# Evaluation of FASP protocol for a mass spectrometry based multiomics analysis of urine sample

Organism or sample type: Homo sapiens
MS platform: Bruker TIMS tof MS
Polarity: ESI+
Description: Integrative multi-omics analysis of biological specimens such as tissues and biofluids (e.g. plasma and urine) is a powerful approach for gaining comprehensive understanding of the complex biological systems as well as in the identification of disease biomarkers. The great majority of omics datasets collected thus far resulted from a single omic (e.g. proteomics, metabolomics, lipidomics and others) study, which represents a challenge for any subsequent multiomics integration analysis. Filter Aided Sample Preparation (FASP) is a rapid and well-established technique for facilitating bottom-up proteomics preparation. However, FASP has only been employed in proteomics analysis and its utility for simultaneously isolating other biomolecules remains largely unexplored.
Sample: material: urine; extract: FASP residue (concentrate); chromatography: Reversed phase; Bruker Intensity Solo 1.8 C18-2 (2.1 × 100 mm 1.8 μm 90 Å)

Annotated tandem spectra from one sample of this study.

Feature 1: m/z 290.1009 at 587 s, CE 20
[115.053  89.9 C9H7+; 116.058  6.1; 143.048  20.1 C10H7O+; 171.043  11.3 C11H7O2+; 201.054  100.0 C12H9O3+; 202.058  11.8]
Interpretation: Composition C15H16NO5+; not identified further. Likely class: Carboxylic acids and derivatives.

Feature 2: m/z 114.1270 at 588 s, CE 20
[41.038  38.1 C3H5+; 43.054  100.0 C3H7+; 44.057  26.8; 50.014  12.4; 51.024  16.0; 53.003  24.7; 54.001  20.1; 55.053  59.3 C4H7+; 56.897  4.6; 62.015  27.3; 65.040  20.6; 74.015  19.6; 87.020  16.5]
Interpretation: Composition C7H16N+; not identified further.

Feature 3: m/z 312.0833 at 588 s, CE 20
[43.054  23.1 C3H7+; 53.039  26.4 C4H5+; 55.053  19.8 C4H7+; 56.050  19.0 C3H6N+; 56.964  16.5; 67.054  20.9 C5H7+; 70.065  100.0 C4H8N+; 77.039  19.0 C6H5+; 81.035  26.4; 97.065  21.6 C6H9O+; 120.088  20.5; 128.059  17.9; 154.116  22.7; 161.133  33.7; 170.153  19.0; 191.067  19.8 C9H12NaO3+; 191.105  15.7; 275.200  17.6]
Interpretation: Ion C15H15NNaO5+, likely [M+Na]+ of C15H15NO5; structure open. Likely class: Carboxylic acids and derivatives. This ion alone may not settle the call.

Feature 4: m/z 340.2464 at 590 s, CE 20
[55.053  42.3 C4H7+; 57.034  58.5 C3H5O+; 58.063  48.0; 60.080  100.0 C3H10N+; 69.071  66.7; 71.049  40.6 C4H7O+; 83.086  44.7 C6H11+; 84.078  44.7; 85.028  77.2 C4H5O2+; 85.038  39.0; 131.126  42.3; 132.082  41.5; 132.957  39.0; 151.108  46.3; 276.196  42.3; 282.174  47.1; 285.141  48.0; 340.244  82.9 precursor]
Interpretation: Lipid: CAR 12:2 (C19H33NO4, [M+H]+).

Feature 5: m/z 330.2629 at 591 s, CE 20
[43.053  17.4 C3H7+; 46.065  12.0 C2H8N+; 55.054  26.2 C4H7+; 55.935  13.9; 57.033  14.2 C3H5O+; 57.070  25.0 C4H9+; 60.081  53.4 C3H10N+; 61.029  12.8 C2H5O2+; 85.028  100.0 C4H5O2+; 86.032  14.0; 105.068  13.9; 137.059  13.0 C8H9O2+; 149.131  14.2; 169.160  12.8; 233.122  11.2; 270.177  14.2; 271.190  16.6 C15H27O4+; 330.261  86.7 precursor]
Interpretation: acylcarnitine; CAR 11:0; C18H35NO4; [M+H]+.

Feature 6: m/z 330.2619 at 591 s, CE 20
[41.039  12.5 C3H5+; 43.054  12.3 C3H7+; 44.050  9.1 C2H6N+; 53.040  8.8; 57.033  16.2 C3H5O+; 57.069  15.9 C4H9+; 60.081  100.0 C3H10N+; 69.070  22.6 C5H9+; 71.085  19.0 C5H11+; 71.953  7.5; 85.029  94.1 C4H5O2+; 147.027  9.1; 162.999  8.5; 164.078  7.7; 205.120  11.0; 271.189  23.4 C15H27O4+; 272.199  10.2; 330.264  91.5 precursor]
Interpretation: CAR 11:0, C18H35NO4, [M+H]+; acylcarnitine by its class-specific fragments.

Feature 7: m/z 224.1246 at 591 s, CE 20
[41.039  53.3 C3H5+; 43.017  93.3 C2H3O+; 53.038  100.0 C4H5+; 53.048  72.2; 55.054  57.8 C4H7+; 58.036  61.1; 67.054  56.7 C5H7+; 69.070  53.3 C5H9+; 71.086  37.8 C5H11+; 77.038  43.3 C6H5+; 105.070  37.8 C8H9+; 109.100  37.8 C8H13+; 133.100  44.4 C10H13+; 135.080  45.6 C9H11O+; 149.131  38.9; 163.145  74.5; 181.051  45.6; 224.123  38.9 precursor]
Interpretation: Composition C10H19NNaO3+; not identified further. This ion alone may not settle the call.

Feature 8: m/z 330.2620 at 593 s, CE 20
[43.054  83.7 C3H7+; 44.997  19.8 CHO2+; 53.039  20.1 C4H5+; 55.054  14.6 C4H7+; 57.070  47.9 C4H9+; 60.081  65.9 C3H10N+; 69.071  19.5; 72.080  17.2 C4H10N+; 81.069  18.9 C6H9+; 85.029  84.5 C4H5O2+; 85.103  16.0; 119.049  16.6 C8H7O+; 159.116  14.3 C12H15+; 187.171  20.1; 271.190  57.3 C15H27O4+; 272.192  24.6; 275.001  15.5; 330.262  100.0 precursor]
Interpretation: acylcarnitine; CAR 11:0; C18H35NO4; [M+H]+.

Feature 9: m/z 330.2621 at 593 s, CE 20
[41.040  18.3; 43.017  10.5 C2H3O+; 43.054  18.4 C3H7+; 55.054  8.5 C4H7+; 57.070  21.8 C4H9+; 60.080  39.2 C3H10N+; 71.086  19.8 C5H11+; 85.028  100.0 C4H5O2+; 148.077  7.4; 149.095  8.1 C10H13O+; 162.019  7.8; 187.148  11.1; 188.043  7.9; 197.103  8.0; 199.017  8.1; 251.129  8.1; 271.189  51.6 C15H27O4+; 330.263  86.2 precursor]
Interpretation: CAR 11:0, C18H35NO4, [M+H]+; acylcarnitine by its class-specific fragments.

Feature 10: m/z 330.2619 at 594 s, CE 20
[43.018  12.6 C2H3O+; 43.054  15.2 C3H7+; 44.053  5.2; 45.057  5.3; 57.033  7.0 C3H5O+; 57.070  31.6 C4H9+; 60.080  48.8 C3H10N+; 69.070  6.3 C5H9+; 71.086  10.8; 81.069  6.0 C6H9+; 85.028  100.0 C4H5O2+; 85.101  16.1 C6H13+; 133.065  5.5 C9H9O+; 177.092  6.3; 187.148  7.3; 199.131  5.2; 271.190  27.6 C15H27O4+; 330.263  84.6 precursor]
Interpretation: CAR 11:0, C18H35NO4, [M+H]+; acylcarnitine by its class-specific fragments.

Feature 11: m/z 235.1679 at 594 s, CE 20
[53.039  19.8 C4H5+; 55.054  24.9 C4H7+; 67.055  37.8; 69.035  18.4; 79.054  100.0 C6H7+; 91.051  28.6; 105.070  20.3 C8H9+; 108.087  21.2; 119.148  6.0; 121.100  29.5 C9H13+; 131.081  24.4; 146.061  14.7; 180.068  5.5; 189.163  13.8 C14H21+; 230.209  4.1]
Interpretation: Composition C15H23O2+; not identified further.

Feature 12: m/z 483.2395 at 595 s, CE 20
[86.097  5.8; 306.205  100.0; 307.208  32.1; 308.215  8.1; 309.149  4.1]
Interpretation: No confident match or formula.

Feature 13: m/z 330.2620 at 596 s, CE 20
[41.039  8.0 C3H5+; 43.054  6.0 C3H7+; 43.061  5.0; 44.050  8.2 C2H6N+; 57.033  12.5 C3H5O+; 57.069  18.9 C4H9+; 60.081  53.6 C3H10N+; 85.028  74.3 C4H5O2+; 85.101  4.4 C6H13+; 131.084  3.9 C10H11+; 141.163  5.8 C10H21+; 144.101  7.4 C7H14NO2+; 169.158  6.6 C11H21O+; 187.168  3.9 C11H23O2+; 199.037  5.3; 271.189  42.7 C15H27O4+; 272.193  9.0; 330.261  100.0 precursor]
Interpretation: Level 3: CAR 11:0 | C18H35NO4 | [M+H]+.

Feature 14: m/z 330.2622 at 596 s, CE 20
[43.054  8.5 C3H7+; 57.033  3.6 C3H5O+; 57.070  10.2 C4H9+; 60.080  49.5 C3H10N+; 61.087  3.5; 71.086  13.9 C5H11+; 85.028  86.9 C4H5O2+; 85.102  4.5 C6H13+; 86.032  6.1; 144.101  9.0 C7H14NO2+; 169.159  4.9 C11H21O+; 271.189  45.6 C15H27O4+; 330.263  100.0 precursor]
Interpretation: Level 3: CAR 11:0 | C18H35NO4 | [M+H]+. Branching and the place of the chain on the backbone are not determined.

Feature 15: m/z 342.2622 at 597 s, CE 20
[41.039  17.4 C3H5+; 55.054  34.4 C4H7+; 56.964  14.8; 57.070  21.1 C4H9+; 58.065  26.4 C3H8N+; 59.073  21.9; 60.080  35.5 C3H10N+; 81.069  17.6 C6H9+; 83.085  13.3 C6H11+; 85.028  100.0 C4H5O2+; 86.032  24.2; 89.057  11.7; 143.089  11.5; 231.175  13.9; 264.265  14.5; 283.190  15.2 C16H27O4+; 284.197  18.4; 342.262  93.9 precursor]
Interpretation: Fragments are those of a acylcarnitine. Mass fits CAR 12:1, C19H35NO4, as [M+H]+.

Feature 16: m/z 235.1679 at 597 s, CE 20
[41.039  74.5 C3H5+; 43.018  21.6 C2H3O+; 43.054  36.9 C3H7+; 53.039  34.0 C4H5+; 55.018  35.8 C3H3O+; 55.054  100.0 C4H7+; 56.057  19.9; 57.070  31.2 C4H9+; 67.054  30.9 C5H7+; 69.069  68.8 C5H9+; 91.054  70.9 C7H7+; 93.068  27.3; 115.055  21.6 C9H7+; 118.039  25.2; 119.088  31.2; 135.118  31.9; 161.096  21.6 C11H13O+; 189.163  30.5 C14H21+]
Interpretation: Ion C15H23O2+, likely [M+H]+ of C15H22O2; structure open.

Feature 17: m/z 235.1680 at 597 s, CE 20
[41.039  100.0 C3H5+; 53.039  77.9 C4H5+; 55.054  89.9 C4H7+; 67.055  49.2 C5H7+; 69.070  24.1 C5H9+; 71.048  70.4; 79.053  27.1 C6H7+; 91.055  44.7; 93.069  52.2 C7H9+; 115.052  25.6; 119.084  40.2 C9H11+; 135.117  51.3 C10H15+; 155.973  24.6; 157.067  46.2; 174.064  27.6; 188.087  26.6; 189.161  45.7; 191.108  25.1]
Interpretation: Composition C15H23O2+; not identified further.

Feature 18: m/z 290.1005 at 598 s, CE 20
[43.017  4.6 C2H3O+; 53.038  4.1 C4H5+; 55.018  5.6 C3H3O+; 115.053  76.9 C9H7+; 116.057  6.7; 135.043  6.4 C8H7O2+; 143.048  19.5 C10H7O+; 159.044  5.6 C10H7O2+; 171.044  20.5 C11H7O2+; 173.058  8.9; 201.053  100.0 C12H9O3+; 202.058  10.2]
Interpretation: Composition C15H16NO5+; not identified further. Likely class: Carboxylic acids and derivatives.

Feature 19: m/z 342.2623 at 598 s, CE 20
[44.049  10.0 C2H6N+; 58.072  11.1; 59.073  12.8; 72.081  11.8 C4H10N+; 76.075  11.4 C3H10NO+; 81.070  20.9 C6H9+; 85.028  52.4 C4H5O2+; 122.026  10.2; 144.101  10.2 C7H14NO2+; 184.075  21.6; 185.072  13.2; 199.028  9.5; 214.983  15.4; 219.171  15.6; 221.977  11.8; 283.190  29.3 C16H27O4+; 284.191  24.2; 342.263  100.0 precursor]
Interpretation: [M+H]+ of CAR 12:1, C19H35NO4 (rule-based lipid annotation).

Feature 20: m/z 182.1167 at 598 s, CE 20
[55.016  5.3; 81.882  5.3; 93.070  14.6 C7H9+; 106.065  39.2 C7H8N+; 122.095  100.0 C8H12N+; 164.090  26.3; 166.071  15.8; 168.091  6.4]
Interpretation: Composition C10H16NO2+; not identified further.

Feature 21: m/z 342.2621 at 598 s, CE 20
[43.054  15.0 C3H7+; 55.055  45.8 C4H7+; 57.071  17.4; 58.063  13.2; 59.073  57.1; 60.080  51.0 C3H10N+; 67.054  14.5 C5H7+; 68.057  13.2; 79.055  13.2; 82.074  16.2; 85.029  40.7 C4H5O2+; 85.086  13.2; 86.098  16.4; 145.101  13.2 C11H13+; 147.013  18.1; 220.174  22.1; 283.188  40.9 C16H27O4+; 342.263  100.0 precursor]
Interpretation: CAR 12:1, C19H35NO4, [M+H]+; acylcarnitine by its class-specific fragments.

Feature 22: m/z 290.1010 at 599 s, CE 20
[43.053  4.8 C3H7+; 55.054  6.3 C4H7+; 103.054  5.9 C8H7+; 115.053  92.7 C9H7+; 116.057  4.4; 143.049  24.4 C10H7O+; 159.043  8.8 C10H7O2+; 171.043  15.2 C11H7O2+; 173.059  7.1 C11H9O2+; 174.062  4.2; 201.054  100.0 C12H9O3+; 202.056  19.3]
Interpretation: Composition C15H16NO5+; not identified further. Likely class: Carboxylic acids and derivatives.

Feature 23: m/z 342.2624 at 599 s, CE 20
[41.039  21.0 C3H5+; 43.054  17.1 C3H7+; 44.049  23.6 C2H6N+; 56.057  17.1; 57.033  17.7 C3H5O+; 59.072  36.1; 60.081  24.9 C3H10N+; 68.058  17.1; 79.054  16.7 C6H7+; 85.028  100.0 C4H5O2+; 153.052  16.4; 173.055  30.8; 177.053  17.1; 184.071  41.7 C9H12O4+•; 187.073  15.7; 252.161  18.7; 283.191  75.7; 342.262  96.0 precursor]
Interpretation: Fragments are those of a acylcarnitine. Mass fits CAR 12:1, C19H35NO4, as [M+H]+.

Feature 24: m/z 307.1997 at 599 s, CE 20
[55.054  4.2 C4H7+; 107.072  7.4; 108.080  4.1 C7H10N+; 122.096  72.1 C8H12N+; 123.099  4.3; 126.091  6.3 C7H12NO+; 164.106  8.9 C10H14NO+; 182.116  100.0 C10H16NO2+; 183.120  14.1; 247.180  23.1 C15H23N2O+; 307.200  4.9 precursor]
Interpretation: Tentative composition C17H27N2O3+.

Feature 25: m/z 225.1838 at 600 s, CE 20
[41.039  48.5 C3H5+; 41.048  20.9; 43.054  100.0 C3H7+; 43.925  4.6; 53.038  23.0 C4H5+; 55.054  49.0 C4H7+; 67.054  21.4 C5H7+; 71.050  38.3; 81.070  26.5 C6H9+; 97.968  6.6; 100.111  20.4; 109.100  16.3 C8H13+; 113.085  21.9; 182.126  16.8; 183.115  15.3; 191.108  20.9; 197.189  15.8 C13H25O+]
Interpretation: Composition C14H25O2+; not identified further.

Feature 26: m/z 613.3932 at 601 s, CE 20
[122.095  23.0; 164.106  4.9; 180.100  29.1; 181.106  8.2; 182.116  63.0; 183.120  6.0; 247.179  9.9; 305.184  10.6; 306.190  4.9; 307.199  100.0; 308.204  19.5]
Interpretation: Unknown.

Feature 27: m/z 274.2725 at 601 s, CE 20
[41.039  17.3 C3H5+; 42.034  8.7 C2H4N+; 43.054  21.7 C3H7+; 44.049  5.2 C2H6N+; 55.018  3.0 C3H3O+; 55.054  5.5 C4H7+; 57.070  8.2 C4H9+; 67.053  1.8; 70.065  8.7 C4H8N+; 71.086  4.0 C5H11+; 88.074  4.3; 102.090  2.0 C5H12NO+; 103.053  1.8; 148.061  2.2; 209.029  1.8; 228.099  2.8; 256.263  7.4 C16H34NO+; 274.273  100.0 precursor]
Interpretation: Composition C16H36NO2+; not identified further.

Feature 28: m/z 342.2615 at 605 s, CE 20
[41.039  45.6 C3H5+; 43.057  21.6; 45.033  19.0 C2H5O+; 53.038  16.1 C4H5+; 57.070  29.8 C4H9+; 58.064  21.6; 60.080  43.8 C3H10N+; 72.089  14.6; 85.029  98.2 C4H5O2+; 133.049  14.9 C5H9O4+; 144.104  13.5; 157.048  13.7 C7H9O4+; 160.088  17.2 C11H12O+•; 163.007  14.6; 181.156  17.0; 226.084  22.5; 283.191  18.1; 342.263  100.0 precursor]
Interpretation: Lipid: CAR 12:1 (C19H35NO4, [M+H]+).

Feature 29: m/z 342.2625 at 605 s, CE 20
[42.034  15.2 C2H4N+; 42.050  14.1; 43.019  15.2 C2H3O+; 43.053  28.2 C3H7+; 55.017  23.4 C3H3O+; 55.054  54.9 C4H7+; 57.033  23.1 C3H5O+; 60.080  80.3 C3H10N+; 61.039  30.2; 85.027  100.0 C4H5O2+; 141.067  14.6; 167.074  14.4; 182.117  16.9 C10H16NO2+; 193.087  17.5; 206.163  14.6; 261.150  13.5; 283.189  35.8 C16H27O4+; 342.260  80.6 precursor]
Interpretation: [M+H]+ of CAR 12:1, C19H35NO4 (rule-based lipid annotation).
